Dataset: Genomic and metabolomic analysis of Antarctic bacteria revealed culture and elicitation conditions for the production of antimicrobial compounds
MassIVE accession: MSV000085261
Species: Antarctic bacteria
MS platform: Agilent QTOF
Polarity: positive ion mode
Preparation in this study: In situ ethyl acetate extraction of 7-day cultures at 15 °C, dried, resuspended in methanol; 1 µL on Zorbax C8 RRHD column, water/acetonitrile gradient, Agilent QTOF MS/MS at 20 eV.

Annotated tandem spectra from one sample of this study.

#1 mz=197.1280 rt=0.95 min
strong, >20%: m/z 70.0635 [C4H8N+]	77.0377 [C6H5+]
weak, <20%: m/z 51.0237 [C4H3+]	54.0352 [C3H4N+]	55.0528	56.0564	57.0173	57.0565	68.0472	71.0701	75.0213	76.0277	103.0519	126.0471	127.0399	127.0528	155.0686
ID: Ion formula C10H17N2O2+; adduct and structure open.

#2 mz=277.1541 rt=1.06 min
strong, >20%: m/z 65.0384 [C5H5+]	77.0381 [C6H5+]	91.0531 [C7H7+]	107.0483 [C7H7O+]
weak, <20%: m/z 51.0222 [C4H3+]	55.0177 [C3H3O+]	61.0120	78.0415	79.0206	79.0514	90.0446	92.0586	94.0400	106.0652	108.0562
ID: C15H21N2O3+; most likely C15H20N2O3 as [M+H]+. No structure assigned. Class: Carboxylic acids and derivatives.
Ranked candidates for C15H20N2O3 [M+H]+: Cyclo(Tyr-Leu), CC(C)CC1NC(=O)C(Cc2ccc(O)cc2)NC1=O: 0.24 | not listed: 0.76

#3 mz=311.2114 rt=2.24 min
strong, >20%: m/z 65.0388 [C5H5+]	77.0383 [C6H5+]	80.0484 [C5H6N+]	93.0569	107.0614 [C6H7N2+]	118.0641 [C8H8N+]	120.0802 [C8H10N+]
weak, <20%: m/z 51.0209	53.0366	54.0330	55.0530 [C4H7+]	57.0704 [C4H9+]	66.0452	67.0549	78.0465	79.0544 [C6H7+]	81.0529	91.0538 [C7H7+]	92.0495 [C6H6N+]	94.0627	103.0539 [C8H7+]	104.0480 [C7H6N+]	105.0672	106.0586	108.0616	119.0709	121.0875	128.0470	140.0555	142.0735	167.0721	168.0787 [C12H10N+]	182.0830	182.0924	183.0884	184.0976
ID: Ion formula C20H27N2O+; adduct and structure open.

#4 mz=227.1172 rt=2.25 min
strong, >20%: m/z 53.0387 [C4H5+]	55.0516	64.0289	65.0381 [C5H5+]	66.0454	77.0361	80.0495 [C5H6N+]	92.0471	93.0574	139.0532 [C11H7+]	166.0633 [C12H8N+]
weak, <20%: m/z 50.0138	51.0230 [C4H3+]	54.0315	63.0242 [C5H3+]	64.0163 [C4H2N+]	67.0391	75.0240	76.0297	78.0344 [C5H4N+]	89.0385 [C7H5+]	90.0333 [C6H4N+]	92.9403	93.0303	94.0570	107.0624	109.0552	115.0539 [C9H7+]	116.0509	140.0500 [C10H6N+]	141.0508	154.0667	167.0686	168.0716
ID: Ion formula C14H15N2O+; adduct and structure open.

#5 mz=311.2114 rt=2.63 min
strong, >20%: m/z 65.0381 [C5H5+]	66.0458	77.0391 [C6H5+]	80.0499 [C5H6N+]	81.0530	91.0513	92.0502 [C6H6N+]	93.0564	94.0609	107.0597 [C6H7N2+]	108.0667	119.0670	129.0688 [C10H9+]	166.0631 [C12H8N+]	167.0702	168.0760	182.0790	183.0889	184.0974
weak, <20%: m/z 53.0371 [C4H5+]	64.0303	78.0432	99.9102	106.0680	109.0708	118.0650 [C8H8N+]	128.0612	130.0606	131.0687	132.0440 [C8H6NO+]	143.0733	149.0654	155.0655	207.0912	219.0918	238.1551
ID: Ion formula C20H27N2O+; adduct and structure open.

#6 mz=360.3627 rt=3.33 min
strong, >20%: m/z 65.0384 [C5H5+]	91.0540 [C7H7+]
weak, <20%: m/z 58.0650 [C3H8N+]	63.0218 [C5H3+]	92.0570
ID: [M]+ of C25H46N: Cetalkonium, CCCCCCCCCCCCCCCC[N+](C)(C)Cc1ccccc1, or an isomer much like it.
Ranked candidates for C25H46N [M]+: Cetalkonium, CCCCCCCCCCCCCCCC[N+](C)(C)Cc1ccccc1: 0.91 | not listed: 0.09
